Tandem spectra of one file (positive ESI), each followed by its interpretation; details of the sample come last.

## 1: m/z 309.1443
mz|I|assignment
84.0450|13.9|C4H6NO+
120.0810|100.0|C8H10N+ loss of C7H11NO5
121.0650|5.4|C8H9O+ loss of C7H12N2O4
130.0500|5.5|C5H8NO3+ loss of C10H13NO2
131.0493|3.2|
163.0754|5.0|C10H11O2+ loss of C5H10N2O3
180.1019|92.0|C10H14NO2+ loss of C5H7NO3
186.0915|5.9|C12H12NO+ loss of C3H9NO4
246.1124|3.5|
292.1177|7.6|C15H18NO5+ loss of NH3
309.1446|11.7|C15H21N2O5+ precursor
Assignment: C15H21N2O5+; most likely C15H20N2O5 as [M+H]+. No structure assigned. Class: Carboxylic acids and derivatives. (p = 1.00). Observed at 3.6 min.
Candidates for C15H20N2O5 [M+H]+, with the chance of each: 0.23 COC(=O)C(Cc1ccccc1)NC(=O)CCC(N)C(=O)O (in silico) | 0.77 other

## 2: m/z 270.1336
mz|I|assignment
100.1127|28.9|C6H14N+ loss of C7H6O5
107.0858|16.0|C8H11+ loss of C5H9NO5
125.0963|83.5|C8H13O+ loss of C5H7NO4
136.1123|7.1|C9H14N+ loss of C4H6O5
137.0962|7.7|C9H13O+ loss of C4H7NO4
140.0340|16.0|C6H6NO3+ loss of C7H14O2
146.0449|21.2|C5H8NO4+ loss of C8H12O
168.0660|7.9|C8H10NO3+ loss of C5H10O2
182.1178|13.4|C10H16NO2+ loss of C3H4O3
206.1172|8.4|C12H16NO2+ loss of CH2O2 + H2O
220.9035|16.5|
220.9221|21.9|
220.9368|18.5|
220.9479|17.6|
220.9578|8.0|
224.1281|100.0|C12H18NO3+ loss of CH2O2
252.1231|17.6|C13H18NO4+ loss of H2O
270.1334|81.1|C13H20NO5+ precursor
Assignment: Ion formula C13H20NO5+; adduct and structure open. (p = 0.99). Observed at 3.9 min.

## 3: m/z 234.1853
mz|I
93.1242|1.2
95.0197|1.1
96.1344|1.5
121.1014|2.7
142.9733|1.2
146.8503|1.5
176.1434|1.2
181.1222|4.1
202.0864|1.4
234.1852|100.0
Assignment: No confident match or formula. Observed at 3.8 min.

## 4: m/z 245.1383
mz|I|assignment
55.0550|8.3|C4H7+ loss of C8H14O5
57.0342|6.9|C3H5O+ loss of C9H16O4
67.0549|8.2|C5H7+ loss of C7H14O5
81.0706|4.6|C6H9+ loss of C6H12O5
83.0862|14.0|C6H11+ loss of C6H10O5
97.1017|48.6|C7H13+ loss of C5H8O5
101.1078|5.2|
107.0859|12.3|C8H11+ loss of C4H10O5
125.0962|58.7|C8H13O+ loss of C4H8O4
135.0809|5.4|C9H11O+ loss of C3H10O4
135.1171|5.3|C10H15+ loss of C2H6O5
153.0912|8.8|C9H13O2+ loss of C3H8O3
171.1020|13.8|C9H15O3+ loss of C3H6O2
189.1122|63.0|C9H17O4+ loss of C3H4O
221.9315|5.3|
227.0950|5.1|
227.1276|18.4|
245.1390|100.0|C12H21O5+ precursor
Assignment: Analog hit: Diethyl 2-methyl-3-oxosuccinate | CCOC(=O)C(=O)C(C)C(=O)OCC | [M+H]+ | delta +42.0470 | +C3H6. 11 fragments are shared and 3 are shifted. Formula C12H20O5, [M+H]+. Treat the relationship as a lead only. Observed at 3.7 min.

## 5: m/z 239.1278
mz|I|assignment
89.0602|15.9|C4H9O2+ loss of C9H10O2
105.0339|9.6|C7H5O+ loss of C6H14O3
107.0859|16.6|C8H11+ loss of C5H8O4
133.1013|100.0|C10H13+ loss of C3H6O4
135.0806|20.5|C9H11O+ loss of C4H8O3
137.0962|18.7|C9H13O+ loss of C4H6O3
161.0960|31.0|C11H13O+ loss of C2H6O3
163.0753|33.5|C10H11O2+ loss of C3H8O2
179.0898|11.8|
179.1066|79.5|C11H15O2+ loss of C2H4O2
193.1229|11.8|C12H17O2+ loss of CH2O2
193.1341|15.5|
197.1003|10.0|
203.1066|10.5|C13H15O2+ loss of 2 H2O
221.1171|69.6|C13H17O3+ loss of H2O
221.1286|62.7|
222.1488|10.1|
239.1270|42.8|C13H19O4+ precursor
Assignment: C13H19O4+; most likely C13H18O4 as [M+H]+. No structure assigned. (p = 0.92). Observed at 3.8 min.

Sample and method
Source given for the study: environmental samples
Material: algae extract
Method: laboratory 8
Extract: PPL solid-phase extraction
Study: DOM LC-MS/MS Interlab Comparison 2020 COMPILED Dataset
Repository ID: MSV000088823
